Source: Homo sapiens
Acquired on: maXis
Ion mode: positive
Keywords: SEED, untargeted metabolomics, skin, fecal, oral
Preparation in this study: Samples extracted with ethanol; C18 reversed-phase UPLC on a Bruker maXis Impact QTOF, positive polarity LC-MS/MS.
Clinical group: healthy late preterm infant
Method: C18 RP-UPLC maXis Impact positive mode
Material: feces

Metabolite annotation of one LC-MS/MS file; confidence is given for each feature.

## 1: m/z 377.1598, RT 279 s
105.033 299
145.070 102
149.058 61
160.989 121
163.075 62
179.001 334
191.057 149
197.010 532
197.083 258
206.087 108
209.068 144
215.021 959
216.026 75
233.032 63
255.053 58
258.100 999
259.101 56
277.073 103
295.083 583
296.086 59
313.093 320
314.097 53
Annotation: No annotation.

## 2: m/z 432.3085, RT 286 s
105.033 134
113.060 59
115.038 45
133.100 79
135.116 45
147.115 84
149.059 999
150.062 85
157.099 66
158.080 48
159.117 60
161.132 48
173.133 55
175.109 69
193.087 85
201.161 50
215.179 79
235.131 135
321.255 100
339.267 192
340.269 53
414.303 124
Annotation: Composition C26H42NO4+; not identified further.
Possible structures for C26H41NO4 [M+H]+ (probability): CC(CCC(=O)NCC(=O)O)C1CCC2C3CC=C4CC(O)CCC4(C)C3CCC12C 0.49; something else 0.51
Peaks: m/z 414.303 C26H40NO3+ (H2O lost); m/z 339.267 C24H35O+ (C2H7NO3 lost); m/z 321.255 C24H33+ (C2H9NO4 lost); m/z 235.131 C14H19O3+ (C12H23NO lost); m/z 215.179 C16H23+; m/z 201.161 C15H21+; m/z 193.087 C11H13O3+; m/z 173.133 C13H17+; m/z 161.132 C12H17+; m/z 159.117 C12H15+; m/z 158.080 C7H12NO3+; m/z 157.099 C12H13+; m/z 149.059 C9H9O2+; m/z 147.115 C11H15+; m/z 135.116 C10H15+; m/z 133.100 C10H13+; m/z 115.038 C5H7O3+; m/z 113.060 C6H9O2+; m/z 105.033 C7H5O+

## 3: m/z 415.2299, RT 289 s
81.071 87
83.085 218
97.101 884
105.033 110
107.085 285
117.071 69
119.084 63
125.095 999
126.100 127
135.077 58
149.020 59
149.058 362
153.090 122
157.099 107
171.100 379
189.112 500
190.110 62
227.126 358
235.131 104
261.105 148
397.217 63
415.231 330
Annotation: Composition C21H35O8+; not identified further.
Peaks: m/z 415.231 C21H35O8+ precursor; m/z 397.217 C21H33O7+ (H2O lost); m/z 235.131 C14H19O3+ (C7H16O5 lost); m/z 227.126 C12H19O4+ (C9H16O4 lost); m/z 189.112 C9H17O4+; m/z 171.100 C9H15O3+; m/z 153.090 C9H13O2+; m/z 149.058 C9H9O2+; m/z 125.095 C8H13O+; m/z 119.084 C9H11+; m/z 117.071 C9H9+; m/z 107.085 C8H11+; m/z 105.033 C7H5O+; m/z 97.101 C7H13+; m/z 83.085 C6H11+; m/z 81.071 C6H9+

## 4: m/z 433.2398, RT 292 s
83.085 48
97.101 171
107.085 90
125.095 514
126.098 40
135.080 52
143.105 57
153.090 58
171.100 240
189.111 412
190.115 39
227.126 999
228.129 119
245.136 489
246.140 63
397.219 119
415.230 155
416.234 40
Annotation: Tentative composition C21H37O9+.
Peaks: m/z 415.230 C21H35O8+ (H2O lost); m/z 397.219 C21H33O7+ (2 H2O lost); m/z 245.136 C12H21O5+ (C9H16O4 lost); m/z 227.126 C12H19O4+; m/z 189.111 C9H17O4+; m/z 171.100 C9H15O3+; m/z 153.090 C9H13O2+; m/z 143.105 C8H15O2+; m/z 135.080 C9H11O+; m/z 125.095 C8H13O+; m/z 107.085 C8H11+; m/z 97.101 C7H13+; m/z 83.085 C6H11+

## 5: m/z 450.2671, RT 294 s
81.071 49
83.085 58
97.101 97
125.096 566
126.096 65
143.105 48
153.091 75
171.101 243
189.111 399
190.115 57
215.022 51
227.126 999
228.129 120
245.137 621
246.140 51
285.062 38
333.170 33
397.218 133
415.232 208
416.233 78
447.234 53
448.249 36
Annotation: Tentative composition C21H40NO9+.
Peaks: m/z 415.232 C21H35O8+ (H2O + NH3 lost); m/z 397.218 C21H33O7+ (2 H2O + NH3 lost); m/z 245.137 C12H21O5+; m/z 227.126 C12H19O4+; m/z 189.111 C9H17O4+; m/z 171.101 C9H15O3+; m/z 153.091 C9H13O2+; m/z 143.105 C8H15O2+; m/z 125.096 C8H13O+; m/z 97.101 C7H13+; m/z 83.085 C6H11+; m/z 81.071 C6H9+

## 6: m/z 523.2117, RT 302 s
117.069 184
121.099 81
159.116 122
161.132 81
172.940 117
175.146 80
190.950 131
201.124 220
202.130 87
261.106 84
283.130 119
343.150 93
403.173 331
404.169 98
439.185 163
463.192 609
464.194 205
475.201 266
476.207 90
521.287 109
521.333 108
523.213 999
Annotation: Likely formula C24H36O11 ([M+Na]+, ion C24H36NaO11+).
Peaks: m/z 523.213 C24H36NaO11+ precursor; m/z 463.192 C22H32NaO9+ (C2H4O2 lost); m/z 343.150 C18H24NaO5+ (C6H12O6 lost); m/z 261.106 C13H18NaO4+; m/z 161.132 C12H17+; m/z 159.116 C12H15+

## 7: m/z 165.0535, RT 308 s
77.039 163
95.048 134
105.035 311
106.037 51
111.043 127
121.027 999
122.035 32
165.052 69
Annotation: Composition C9H9O3+; not identified further.
Peaks: m/z 121.027 C7H5O2+ (C2H4O lost); m/z 111.043 C6H7O2+ (C3H2O lost); m/z 105.035 C7H5O+ (C2H4O2 lost); m/z 95.048 C6H7O+ (C3H2O2 lost); m/z 77.039 C6H5+ (C3H4O3 lost)

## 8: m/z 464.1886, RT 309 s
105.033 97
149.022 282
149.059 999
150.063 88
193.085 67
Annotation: Likely formula C23H26O9 ([M+NH4]+, ion C23H30NO9+). Class: Benzene and substituted derivatives.
Possible structures for C23H26O9 [M+NH4]+ (probability): O=C(OCCOCCOC(=O)c1ccccc1C(=O)OCCOCCO)c1ccccc1 (in silico) 0.23; something else 0.77
Peaks: m/z 193.085 C11H13O3+; m/z 149.059 C9H9O2+; m/z 149.022 C8H5O3+; m/z 105.033 C7H5O+

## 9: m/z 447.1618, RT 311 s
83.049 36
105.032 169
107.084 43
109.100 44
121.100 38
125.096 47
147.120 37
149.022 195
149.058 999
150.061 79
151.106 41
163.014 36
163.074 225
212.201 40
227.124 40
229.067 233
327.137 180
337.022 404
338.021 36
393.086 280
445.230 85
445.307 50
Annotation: Composition C23H27O9+; not identified further. This ion alone may not settle the call.
Peaks: m/z 163.074 C10H11O2+; m/z 149.058 C9H9O2+; m/z 149.022 C8H5O3+; m/z 125.096 C8H13O+; m/z 109.100 C8H13+; m/z 107.084 C8H11+; m/z 105.032 C7H5O+

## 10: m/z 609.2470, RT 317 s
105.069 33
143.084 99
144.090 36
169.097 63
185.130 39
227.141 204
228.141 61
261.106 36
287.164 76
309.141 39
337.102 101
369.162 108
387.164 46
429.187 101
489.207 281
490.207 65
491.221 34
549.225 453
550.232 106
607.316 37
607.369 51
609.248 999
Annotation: Likely formula C28H42O13 ([M+Na]+, ion C28H42NaO13+).
Peaks: m/z 549.225 C26H38NaO11+ (C2H4O2 lost); m/z 429.187 C22H30NaO7+ (C6H12O6 lost); m/z 369.162 C20H26NaO5+; m/z 309.141 C18H22NaO3+; m/z 261.106 C13H18NaO4+; m/z 105.069 C8H9+

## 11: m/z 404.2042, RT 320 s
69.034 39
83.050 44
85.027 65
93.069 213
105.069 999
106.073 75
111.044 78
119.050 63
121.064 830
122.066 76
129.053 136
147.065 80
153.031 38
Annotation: Likely formula C22H26O6 ([M+NH4]+, ion C22H30NO6+).
Possible structures for C22H26O6 [M+NH4]+ (probability): Cc1ccc(C2OC3COC(c4ccc(C)cc4)OC3C(C(O)CO)O2)cc1 0.47; Cc1ccc(C2OCC(C(O)C(O)C3COC(c4ccc(C)cc4)O3)O2)cc1 0.09; Cc1ccccc1C1OC2COC(c3ccccc3C)OC2C(C(O)CO)O1 0.04; Cc1ccc(C2OCC(C3OC(c4ccc(C)cc4)OC3C(O)CO)O2)cc1 0.03; something else 0.37
Peaks: m/z 147.065 C6H11O4+; m/z 129.053 C6H9O3+; m/z 121.064 C8H9O+; m/z 119.050 C8H7O+; m/z 111.044 C6H7O2+; m/z 105.069 C8H9+; m/z 93.069 C7H9+; m/z 85.027 C4H5O2+; m/z 83.050 C5H7O+

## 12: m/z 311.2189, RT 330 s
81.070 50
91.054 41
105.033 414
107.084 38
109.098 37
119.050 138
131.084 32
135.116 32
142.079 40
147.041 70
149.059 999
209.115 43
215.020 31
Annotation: Composition C18H31O4+; not identified further.
Peaks: m/z 209.115 C12H17O3+ (C6H14O lost); m/z 149.059 C9H9O2+ (C9H22O2 lost); m/z 119.050 C8H7O+ (C10H24O3 lost); m/z 105.033 C7H5O+; m/z 91.054 C7H7+; m/z 81.070 C6H9+
